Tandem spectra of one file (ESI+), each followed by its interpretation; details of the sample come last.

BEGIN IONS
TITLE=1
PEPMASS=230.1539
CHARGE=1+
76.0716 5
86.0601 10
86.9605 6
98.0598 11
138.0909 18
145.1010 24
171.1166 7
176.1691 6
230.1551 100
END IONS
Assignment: Composition C15H20NO+; not identified further. Confidence 0.98. RT 292 s.
Peak formulas, by exact mass: m/z 230.1551 C15H20NO+ (precursor); m/z 171.1166 C13H15+ loss of C2H5NO; m/z 145.1010 C11H13+ loss of C4H7NO; m/z 138.0909 C8H12NO+ loss of C7H8; m/z 98.0598 C5H8NO+ loss of C10H12; m/z 86.0601 C4H8NO+ loss of C11H12

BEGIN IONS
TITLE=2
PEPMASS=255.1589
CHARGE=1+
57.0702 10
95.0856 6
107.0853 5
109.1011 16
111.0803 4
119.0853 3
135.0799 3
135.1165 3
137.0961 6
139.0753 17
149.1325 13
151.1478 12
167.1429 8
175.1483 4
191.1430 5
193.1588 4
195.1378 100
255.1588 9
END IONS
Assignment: C14H23O4+; most likely C14H22O4 as [M+H]+. No structure assigned. Confidence 0.91. RT 288 s.
Peak formulas, by exact mass: m/z 255.1588 C14H23O4+ (precursor); m/z 195.1378 C12H19O2+ loss of C2H4O2; m/z 191.1430 C13H19O+ loss of CH2O2 + H2O; m/z 167.1429 C11H19O+ loss of C3H4O3; m/z 151.1478 C11H19+ loss of C3H4O4; m/z 149.1325 C11H17+ loss of C3H6O4; m/z 139.0753 C8H11O2+ loss of C6H12O2; m/z 137.0961 C9H13O+ loss of C5H10O3; m/z 109.1011 C8H13+ loss of C6H10O4; m/z 107.0853 C8H11+ loss of C6H12O4; m/z 95.0856 C7H11+ loss of C7H12O4; m/z 57.0702 C4H9+ loss of C10H14O4

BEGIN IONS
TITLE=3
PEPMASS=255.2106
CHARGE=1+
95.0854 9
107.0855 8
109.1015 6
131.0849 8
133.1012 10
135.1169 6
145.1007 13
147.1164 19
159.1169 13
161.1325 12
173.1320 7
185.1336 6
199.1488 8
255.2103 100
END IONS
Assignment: Composition C19H27+; not identified further. Likely class: Steroids and steroid derivatives. Confidence 1.00. RT 285 s.
Peak formulas, by exact mass: m/z 255.2103 C19H27+ (precursor); m/z 199.1488 C15H19+ loss of C4H8; m/z 173.1320 C13H17+ loss of C6H10; m/z 161.1325 C12H17+ loss of C7H10; m/z 159.1169 C12H15+ loss of C7H12; m/z 147.1164 C11H15+ loss of C8H12; m/z 145.1007 C11H13+ loss of C8H14; m/z 135.1169 C10H15+ loss of C9H12; m/z 133.1012 C10H13+ loss of C9H14; m/z 131.0849 C10H11+ loss of C9H16; m/z 109.1015 C8H13+ loss of C11H14; m/z 107.0855 C8H11+ loss of C11H16; m/z 95.0854 C7H11+ loss of C12H16

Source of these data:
Source given for the study: environmental samples
Mass spectrometer: Q Exactive
Method: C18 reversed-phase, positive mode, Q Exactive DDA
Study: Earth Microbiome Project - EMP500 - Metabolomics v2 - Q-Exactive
